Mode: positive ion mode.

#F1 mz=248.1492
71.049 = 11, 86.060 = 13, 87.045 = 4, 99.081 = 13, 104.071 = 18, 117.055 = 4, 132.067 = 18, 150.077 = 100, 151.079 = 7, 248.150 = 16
C11H22NO5+; most likely C11H21NO5 as [M+H]+. No structure assigned. (p = 0.96). Retention time: 5.0 min.
Peaks:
248.150: C11H22NO5+ (precursor)
150.077: C5H12NO4+
132.067: C5H10NO3+
117.055: C5H9O3+
104.071: C4H10NO2+
99.081: C6H11O+
87.045: C4H7O2+
86.060: C4H8NO+
71.049: C4H7O+

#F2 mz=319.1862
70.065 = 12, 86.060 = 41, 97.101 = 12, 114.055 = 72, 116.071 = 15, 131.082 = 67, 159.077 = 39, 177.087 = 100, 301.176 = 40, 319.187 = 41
Composition C14H27N2O6+; not identified further. Class: Carboxylic acids and derivatives. (p = 1.00). Retention time: 5.5 min.
Peaks:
319.187: C14H27N2O6+ (precursor)
301.176: C14H25N2O5+
177.087: C6H13N2O4+
159.077: C6H11N2O3+
116.071: C5H10NO2+
114.055: C5H8NO2+
97.101: C7H13+
86.060: C4H8NO+
70.065: C4H8N+

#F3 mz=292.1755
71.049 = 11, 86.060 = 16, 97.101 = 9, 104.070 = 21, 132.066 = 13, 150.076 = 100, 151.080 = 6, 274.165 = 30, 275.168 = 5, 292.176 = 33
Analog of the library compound (CCCCCC(O)CC(=O)NC(CCO)C(=O)O); mass difference +30.0106, +CH2O. So [M+H]+ of C13H25NO6. The scaffold is a hypothesis. Retention time: 5.5 min.
Peaks:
292.176: C13H26NO6+ (precursor)
274.165: C13H24NO5+
150.076: C5H12NO4+
132.066: C5H10NO3+
104.070: C4H10NO2+
97.101: C7H13+
86.060: C4H8NO+

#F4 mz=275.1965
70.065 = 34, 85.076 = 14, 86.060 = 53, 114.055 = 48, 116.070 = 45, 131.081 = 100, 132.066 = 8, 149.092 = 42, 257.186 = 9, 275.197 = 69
Composition C13H27N2O4+; not identified further. (p = 1.00). Retention time: 5.7 min.
Peaks:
275.197: C13H27N2O4+ (precursor)
257.186: C13H25N2O3+
149.092: C5H13N2O3+
132.066: C5H10NO3+
116.070: C5H10NO2+
114.055: C5H8NO2+
86.060: C4H8NO+
85.076: C4H9N2+
70.065: C4H8N+

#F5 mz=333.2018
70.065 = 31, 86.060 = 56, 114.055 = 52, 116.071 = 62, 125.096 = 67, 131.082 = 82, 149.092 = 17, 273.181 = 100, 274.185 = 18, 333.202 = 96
C15H29N2O6+; most likely C15H28N2O6 as [M+H]+. No structure assigned. Class: Carboxylic acids and derivatives. (p = 0.98). Retention time: 5.7 min.
Peaks:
333.202: C15H29N2O6+ (precursor)
273.181: C13H25N2O4+
149.092: C5H13N2O3+
125.096: C8H13O+
116.071: C5H10NO2+
114.055: C5H8NO2+
86.060: C4H8NO+
70.065: C4H8N+

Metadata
Sample origin: Burkholderia cenocepacia
Acquired on: impact II
Medium: M9 minimal medium
Strain: K56-2
Method: positive mode, impact II
Genotype: hmgA mutant (pyomelanin-producing)
Title: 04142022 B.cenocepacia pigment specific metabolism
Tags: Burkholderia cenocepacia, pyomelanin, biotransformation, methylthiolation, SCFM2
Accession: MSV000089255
